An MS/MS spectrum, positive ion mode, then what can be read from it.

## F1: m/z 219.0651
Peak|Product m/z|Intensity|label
1|219.065|1.00|C12H11O4+ (precursor)
2|201.054|0.35|C12H9O3+ loss of H2O
3|191.069|0.10|C11H11O3+ loss of CO
4|191.033|0.08|C10H7O4+ loss of C2H4
5|190.952|0.06|
6|189.054|0.06|C11H9O3+ loss of CH2O
7|181.187|0.05|
8|175.075|0.13|C11H11O2+ loss of CO2
9|163.075|0.15|C10H11O2+ loss of C2O2
10|161.059|0.07|C10H9O2+ loss of C2H2O2
11|160.052|0.11|C10H8O2+•
12|159.043|0.07|C10H7O2+ loss of C2H4O2
13|131.049|0.11|C9H7O+ loss of C3H4O3
14|121.101|0.06|
15|115.054|0.07|C9H7+
ID: Ion formula C12H11O4+; adduct and structure open. Estimated probability 1.00. RT 169 s.

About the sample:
Source given for the study: environmental samples
Acquired on: Q Exactive
This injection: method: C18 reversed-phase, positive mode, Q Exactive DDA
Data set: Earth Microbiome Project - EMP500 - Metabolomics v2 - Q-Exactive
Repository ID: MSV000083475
